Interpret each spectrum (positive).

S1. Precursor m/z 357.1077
big peaks (30-100%): m/z 321.0867 [C18H13N2O4+ (2 H2O lost)] 339.0970 [C18H15N2O5+ (H2O lost)] 357.1078 [precursor]
mid-size peaks (5-30%): m/z 277.0968 [C17H13N2O2+ (CH4O4 lost)] 293.0921 [C17H13N2O3+ (CH2O2 + H2O lost)] 322.0900 340.1002
small peaks (0-5%): m/z 206.0833 222.0774 234.0773 237.1011 250.0730 265.0959 278.0682 279.0391 294.0958
Assignment: Likely formula C18H16N2O6 ([M+H]+, ion C18H17N2O6+). (p = 0.98). Eluted at 148 s.
Structure candidates for C18H16N2O6 [M+H]+, most likely first: minocromil, CCCc1c2nc(C(=O)O)cc(NC)c2cc2c(=O)cc(C(=O)O)oc12: 0.06 | CC1(C)C=Cc2cc(-c3c(C(=O)O)c(N)[nH]c(=O)c3C(=O)O)ccc2O1: 0.03 | CCCCc1cc2c(=O)cc(C(=O)O)[nH]c2c2c(=O)cc(C(=O)O)[nH]c12: 0.03 | none of these: 0.88

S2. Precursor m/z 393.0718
big peaks (30-100%): m/z 273.0660 [C17H9N2O2+ (C3H4O5 lost)] 329.0537 357.0500 375.0609 [C20H11N2O6+ (H2O lost)]
mid-size peaks (5-30%): m/z 245.0685 274.0694 301.0587 358.0558 376.0674 [C20H12N2O6+•] 393.0729 [precursor]
small peaks (0-5%): m/z 217.0756 230.0837 249.1223 275.0761 285.0692 302.0653 305.1233 313.0583 330.0576 359.0591 377.0604
Assignment: Likely formula C20H12N2O7 ([M+H]+, ion C20H13N2O7+). (p = 0.95). Eluted at 164 s.

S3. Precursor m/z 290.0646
big peaks (30-100%): m/z 272.0540 [C14H10NO5+ (H2O lost)] 290.0642 [precursor]
mid-size peaks (5-30%): m/z 185.0459 [C11H7NO2+•] 188.0695 [C11H10NO2+ (C3H2O4 lost)] 198.0529 201.0443 216.0647 [C12H10NO3+ (C2H2O3 lost)] 229.0350 [C12H7NO4+•] 244.0614 [C13H10NO4+ (CH2O2 lost)] 245.0631 273.0569
small peaks (0-5%): m/z 138.0559 156.0446 173.0447 184.0363 186.0551 188.0373 212.0311 213.0443 230.0382 271.1042 274.0577
Assignment: Likely formula C14H11NO6 ([M+H]+, ion C14H12NO6+). (p = 0.89). Eluted at 156 s.

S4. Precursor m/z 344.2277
big peaks (30-100%): m/z 327.2007 [C14H31O8+ (NH3 lost)]
mid-size peaks (5-30%): m/z 89.0584 133.0849 [C6H13O3+] 177.1111 [C8H17O4+ (C6H17NO4 lost)] 328.2040 344.2283 [precursor]
small peaks (0-5%): m/z 221.1375 239.1471 283.1759
Assignment: Best structure, with high confidence: heptaethylene glycol, OCCOCCOCCOCCOCCOCCOCCO (C14H30O8, [M+NH4]+). Likely class: Organooxygen compounds. (p = 0.97). Eluted at 140 s.
Structure candidates for C14H30O8 [M+NH4]+, most likely first: heptaethylene glycol, OCCOCCOCCOCCOCCOCCOCCO: 0.97 | none of these: 0.03

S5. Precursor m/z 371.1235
big peaks (30-100%): m/z 335.1026 [C19H15N2O4+ (2 H2O lost)] 353.1128 [C19H17N2O5+ (H2O lost)] 371.1238 [precursor]
mid-size peaks (5-30%): m/z 291.1124 [C18H15N2O2+ (CH4O4 lost)] 307.1075 [C18H15N2O3+ (CH2O2 + H2O lost)] 336.1046 354.1162
small peaks (0-5%): m/z 222.0775 250.0736 251.0448 263.1169 276.0902 278.0673 279.0361 279.0753 292.1143 309.1207 355.1194
Assignment: Composition C19H19N2O6+; not identified further. (p = 0.95). Eluted at 161 s.

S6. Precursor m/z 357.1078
big peaks (30-100%): m/z 321.0867 [C18H13N2O4+ (2 H2O lost)] 339.0970 [C18H15N2O5+ (H2O lost)] 357.1081 [precursor]
mid-size peaks (5-30%): m/z 277.0970 [C17H13N2O2+ (CH4O4 lost)] 293.0918 [C17H13N2O3+ (CH2O2 + H2O lost)] 322.0898 340.1008
small peaks (0-5%): m/z 206.0832 222.0790 223.0496 234.0782 237.1024 250.0735 265.0972 278.0692 278.0996 279.0384 294.0956
Assignment: Likely formula C18H16N2O6 ([M+H]+, ion C18H17N2O6+). (p = 0.98). Eluted at 147 s.
Structure candidates for C18H16N2O6 [M+H]+, most likely first: minocromil, CCCc1c2nc(C(=O)O)cc(NC)c2cc2c(=O)cc(C(=O)O)oc12: 0.06 | CC1(C)C=Cc2cc(-c3c(C(=O)O)c(N)[nH]c(=O)c3C(=O)O)ccc2O1: 0.03 | CCCCc1cc2c(=O)cc(C(=O)O)[nH]c2c2c(=O)cc(C(=O)O)[nH]c12: 0.03 | none of these: 0.88

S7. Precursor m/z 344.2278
big peaks (30-100%): m/z 327.2003 [C14H31O8+ (NH3 lost)]
mid-size peaks (5-30%): m/z 89.0584 133.0847 [C6H13O3+] 177.1112 [C8H17O4+ (C6H17NO4 lost)] 328.2044 344.2266 [precursor]
small peaks (0-5%): m/z 221.1372 239.1483 283.1745
Assignment: Best structure, with high confidence: heptaethylene glycol, OCCOCCOCCOCCOCCOCCOCCO (C14H30O8, [M+NH4]+). (p = 0.97). Eluted at 139 s.
Structure candidates for C14H30O8 [M+NH4]+, most likely first: heptaethylene glycol, OCCOCCOCCOCCOCCOCCOCCO: 0.97 | none of these: 0.03

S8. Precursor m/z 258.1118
big peaks (30-100%): m/z 240.1001 [C15H14NO2+ (H2O lost)] 258.1123 [precursor]
mid-size peaks (5-30%): m/z 168.0796 [C12H10N+ (C3H6O3 lost)] 196.1101 212.1064 [C14H14NO+ (CH2O2 lost)] 241.1052
small peaks (0-5%): m/z 169.0900 182.0963 184.1125 197.1150
Assignment: Likely formula C15H15NO3 ([M+H]+, ion C15H16NO3+). (p = 0.96). Eluted at 136 s.

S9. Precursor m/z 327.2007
big peaks (30-100%): m/z 89.0585 133.0849 [C6H13O3+ (C8H18O5 lost)] 177.1115 [C8H17O4+ (C6H14O4 lost)] 327.2007 [precursor]
mid-size peaks (5-30%): m/z 239.1463 293.0539
small peaks (0-5%): m/z 90.0609 107.0706 116.0696 120.0805 134.0884 135.1030 178.1138 195.1199 221.1388 265.0615 283.1756 [C12H27O7+ (C2H4O lost)] 309.1935
Assignment: Best structure, with high confidence: heptaethylene glycol, OCCOCCOCCOCCOCCOCCOCCO (C14H30O8, [M+H]+). (p = 0.95). Eluted at 138 s.
Structure candidates for C14H30O8 [M+H]+, most likely first: heptaethylene glycol, OCCOCCOCCOCCOCCOCCOCCO: 0.95 | none of these: 0.05

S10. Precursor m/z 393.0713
big peaks (30-100%): m/z 273.0677 357.0500 375.0612 [C20H11N2O6+ (H2O lost)]
mid-size peaks (5-30%): m/z 210.0742 274.0669 285.0650 301.0628 329.0567 330.0583 358.0550 376.0651 393.0703 [precursor]
small peaks (0-5%): m/z 136.0739 166.0670 192.0640 216.0690 245.0696 [C16H9N2O+ (C4H4O6 lost)] 305.1225 313.0625 349.1207 359.0617 391.1102
Assignment: Likely formula C20H12N2O7 ([M+H]+, ion C20H13N2O7+). (p = 0.94). Eluted at 165 s.

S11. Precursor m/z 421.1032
big peaks (30-100%): m/z 385.0823 [C22H13N2O5+ (2 H2O lost)] 403.0927 [C22H15N2O6+ (H2O lost)] 421.1031 [precursor]
mid-size peaks (5-30%): m/z 263.0442 291.0389 341.0923 [C21H13N2O3+ (CH4O4 lost)] 386.0858 404.0956
small peaks (0-5%): m/z 179.0578 207.0549 [C13H7N2O+] 235.0486 264.0478 284.0953 292.0436 301.0966 309.0520 313.0961 329.0910 [C20H13N2O3+ (C2H4O4 lost)] 342.0951 357.0879 [C21H13N2O4+ (CH2O2 + H2O lost)] 387.0881 405.0972
Assignment: Likely formula C22H16N2O7 ([M+H]+, ion C22H17N2O7+). (p = 0.97). Eluted at 152 s.

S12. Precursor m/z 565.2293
big peaks (30-100%): m/z 420.1537 438.1645 521.2383 [C31H32F3N2O2+ (CO2 lost)]
mid-size peaks (5-30%): m/z 360.1372 [C23H19FNO2+] 402.1450 [C26H19F3N+ (C6H13NO4 lost)] 421.1599 439.1665 503.2301 522.2469 565.2336 [precursor]
small peaks (0-5%): m/z 214.1196 237.0665 265.1439 286.1237 333.1535 369.2064 374.1425 377.1441 392.1673 403.1479 422.1628 440.1710
Assignment: Level 4: C32H31F3N2O4 | [M+H]+. Eluted at 158 s.

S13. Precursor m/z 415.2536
big peaks (30-100%): m/z 89.0583 133.0851 [C6H13O3+] 177.1109 [C8H17O4+] 415.2527 [precursor]
mid-size peaks (5-30%): m/z 221.1365 [C10H21O5+ (C8H18O5 lost)] 265.1626 [C12H25O6+ (C6H14O4 lost)] 327.2000 [C14H31O8+ (C4H8O2 lost)] 371.2304 413.0974
small peaks (0-5%): m/z 87.0434 [C4H7O2+] 107.0701 [C4H11O3+] 131.0693 [C6H11O3+] 134.0901 175.0924 214.0607 242.0550 260.0675 283.1735 [C12H27O7+ (C6H12O3 lost)] 309.1870 377.0740 395.0887 400.1110
Assignment: [M+H]+, C18H38O10, OCCOCCOCCOCCOCCOCCOCCOCCOCCO, Nonaethylene glycol [level 2]. Eluted at 154 s.

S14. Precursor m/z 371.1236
big peaks (30-100%): m/z 335.1021 [C19H15N2O4+ (2 H2O lost)] 353.1130 [C19H17N2O5+ (H2O lost)] 371.1232 [precursor]
mid-size peaks (5-30%): m/z 291.1127 [C18H15N2O2+ (CH4O4 lost)] 307.1069 [C18H15N2O3+ (CH2O2 + H2O lost)] 336.1053 354.1167
small peaks (0-5%): m/z 250.0728 251.0433 276.0881 278.0681 279.0403 279.0746 [C16H11N2O3+ (C3H8O3 lost)] 355.1183
Assignment: Composition C19H19N2O6+; not identified further. (p = 0.95). Eluted at 163 s.

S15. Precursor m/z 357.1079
big peaks (30-100%): m/z 321.0866 [C18H13N2O4+ (2 H2O lost)] 339.0974 [C18H15N2O5+ (H2O lost)] 357.1082 [precursor]
mid-size peaks (5-30%): m/z 277.0967 [C17H13N2O2+ (CH4O4 lost)] 293.0918 [C17H13N2O3+ (CH2O2 + H2O lost)] 322.0896 340.0995
small peaks (0-5%): m/z 206.0832 222.0772 234.0794 237.1021 250.0745 265.0961 278.0695 279.0406 294.0952 311.1027
Assignment: Likely formula C18H16N2O6 ([M+H]+, ion C18H17N2O6+). (p = 0.98). Eluted at 148 s.
Structure candidates for C18H16N2O6 [M+H]+, most likely first: minocromil, CCCc1c2nc(C(=O)O)cc(NC)c2cc2c(=O)cc(C(=O)O)oc12: 0.06 | CC1(C)C=Cc2cc(-c3c(C(=O)O)c(N)[nH]c(=O)c3C(=O)O)ccc2O1: 0.03 | CCCCc1cc2c(=O)cc(C(=O)O)[nH]c2c2c(=O)cc(C(=O)O)[nH]c12: 0.03 | none of these: 0.88

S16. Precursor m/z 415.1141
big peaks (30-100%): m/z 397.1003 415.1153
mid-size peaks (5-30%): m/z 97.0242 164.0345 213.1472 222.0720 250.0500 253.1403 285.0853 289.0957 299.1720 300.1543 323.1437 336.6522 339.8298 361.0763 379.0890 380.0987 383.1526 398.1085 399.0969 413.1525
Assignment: No confident match or formula. Eluted at 137 s.

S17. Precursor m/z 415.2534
big peaks (30-100%): m/z 89.0583 133.0848 [C6H13O3+] 177.1115 [C8H17O4+] 415.2535 [precursor]
mid-size peaks (5-30%): m/z 216.1190 221.1383 [C10H21O5+ (C8H18O5 lost)] 265.1636 [C12H25O6+ (C6H14O4 lost)] 327.2018 [C14H31O8+ (C4H8O2 lost)] 371.2252 [C16H35O9+ (C2H4O lost)]
small peaks (0-5%): m/z 87.0426 90.0618 134.0871 159.0671 175.0956 [C8H15O4+] 178.1107 222.1389 283.1780 309.1912 [C14H29O7+ (C4H10O3 lost)] 353.2244 361.1201 395.0878 413.1017
Assignment: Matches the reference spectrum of Nonaethylene glycol. Formula C18H38O10, ion [M+H]+, structure OCCOCCOCCOCCOCCOCCOCCOCCOCCO. Eluted at 156 s.

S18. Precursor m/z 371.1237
big peaks (30-100%): m/z 335.1023 [C19H15N2O4+ (2 H2O lost)] 353.1131 [C19H17N2O5+ (H2O lost)] 371.1237 [precursor]
mid-size peaks (5-30%): m/z 291.1123 [C18H15N2O2+ (CH4O4 lost)] 307.1073 [C18H15N2O3+ (CH2O2 + H2O lost)] 336.1050 354.1164
small peaks (0-5%): m/z 250.0735 251.0456 276.0898 278.0684 279.0416 279.0767 292.1143 337.1093
Assignment: Composition C19H19N2O6+; not identified further. (p = 0.95). Eluted at 164 s.

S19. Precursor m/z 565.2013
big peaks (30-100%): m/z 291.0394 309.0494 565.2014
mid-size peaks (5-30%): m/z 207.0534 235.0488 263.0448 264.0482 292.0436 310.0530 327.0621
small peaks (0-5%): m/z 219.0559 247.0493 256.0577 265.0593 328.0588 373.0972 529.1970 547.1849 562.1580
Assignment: Unknown. Eluted at 163 s.

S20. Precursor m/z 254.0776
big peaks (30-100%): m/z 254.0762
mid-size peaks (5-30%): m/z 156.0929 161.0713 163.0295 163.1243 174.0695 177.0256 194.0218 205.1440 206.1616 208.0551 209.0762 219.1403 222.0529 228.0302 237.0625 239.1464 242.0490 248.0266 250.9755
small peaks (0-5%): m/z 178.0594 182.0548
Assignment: Unassigned. Eluted at 163 s.

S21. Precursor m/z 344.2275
big peaks (30-100%): m/z 89.0586 [C4H9O2+] 133.0847 [C6H13O3+] 327.2010 [C14H31O8+ (NH3 lost)]
mid-size peaks (5-30%): m/z 177.1113 [C8H17O4+ (C6H17NO4 lost)] 328.2057 344.2270 [precursor]
small peaks (0-5%): m/z 90.0615 134.0894 221.1380 239.1466 283.1748 307.0723 325.0814
Assignment: Best structure, with high confidence: heptaethylene glycol, OCCOCCOCCOCCOCCOCCOCCO (C14H30O8, [M+NH4]+). (p = 0.97). Eluted at 138 s.
Structure candidates for C14H30O8 [M+NH4]+, most likely first: heptaethylene glycol, OCCOCCOCCOCCOCCOCCOCCO: 0.97 | none of these: 0.03

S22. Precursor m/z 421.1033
big peaks (30-100%): m/z 385.0822 [C22H13N2O5+ (2 H2O lost)] 403.0929 [C22H15N2O6+ (H2O lost)] 421.1034 [precursor]
mid-size peaks (5-30%): m/z 263.0447 291.0407 386.0853 404.0963
small peaks (0-5%): m/z 179.0600 207.0553 [C13H7N2O+] 235.0497 264.0487 273.1015 284.0924 301.0964 309.0494 313.0974 329.0926 [C20H13N2O3+ (C2H4O4 lost)] 341.0918 [C21H13N2O3+ (CH4O4 lost)] 342.0939 357.0864 [C21H13N2O4+ (CH2O2 + H2O lost)] 387.0871 405.0991
Assignment: Likely formula C22H16N2O7 ([M+H]+, ion C22H17N2O7+). (p = 0.97). Eluted at 153 s.

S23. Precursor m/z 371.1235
big peaks (30-100%): m/z 335.1024 [C19H15N2O4+ (2 H2O lost)] 353.1128 [C19H17N2O5+ (H2O lost)] 371.1232 [precursor]
mid-size peaks (5-30%): m/z 265.0605 [C15H9N2O3+ (C4H10O3 lost)] 291.1126 [C18H15N2O2+ (CH4O4 lost)] 307.1074 [C18H15N2O3+ (CH2O2 + H2O lost)] 336.1054 354.1159
small peaks (0-5%): m/z 181.0748 192.0675 208.0622 209.0703 237.0654 [C14H9N2O2+ (C5H10O4 lost)] 266.0633 276.0889 292.1156
Assignment: Composition C19H19N2O6+; not identified further. (p = 0.95). Eluted at 166 s.

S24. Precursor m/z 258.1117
big peaks (30-100%): m/z 240.1012 [C15H14NO2+ (H2O lost)] 258.1128 [precursor]
mid-size peaks (5-30%): m/z 168.0806 [C12H10N+ (C3H6O3 lost)] 196.1112 [C14H14N+ (CH2O3 lost)] 212.1062 [C14H14NO+ (CH2O2 lost)] 241.1037
small peaks (0-5%): m/z 145.0887 169.0885 197.1097 213.1094 248.0868
Assignment: Likely formula C15H15NO3 ([M+H]+, ion C15H16NO3+). (p = 0.94). Eluted at 137 s.

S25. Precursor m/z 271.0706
big peaks (30-100%): m/z 253.0599 [C14H9N2O3+ (H2O lost)] 271.0706 [precursor]
mid-size peaks (5-30%): m/z 197.0698 [C12H9N2O+ (C2H2O3 lost)] 209.0690 225.0664 [C13H9N2O2+ (CH2O2 lost)] 254.0630
small peaks (0-5%): m/z 169.0746 198.0736 210.0741
Assignment: Level 3: related to the [M+H]+ ion of phenazine-1-carboxylic acid, O=C(O)c1cccc2nc3ccccc3nc12, with +CH2O2 (+46.0055 Da). (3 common, 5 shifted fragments) Likely C14H10N2O4, observed as [M+H]+. The link is tentative. Eluted at 136 s.

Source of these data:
Organism or sample type: Homo sapiens
MS platform: maXis
Study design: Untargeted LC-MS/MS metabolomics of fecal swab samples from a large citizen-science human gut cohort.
Material: feces
Clinical group: unhealthy (not otherwise specified)
Extract: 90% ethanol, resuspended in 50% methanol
Study: AmericanGut3K dataset
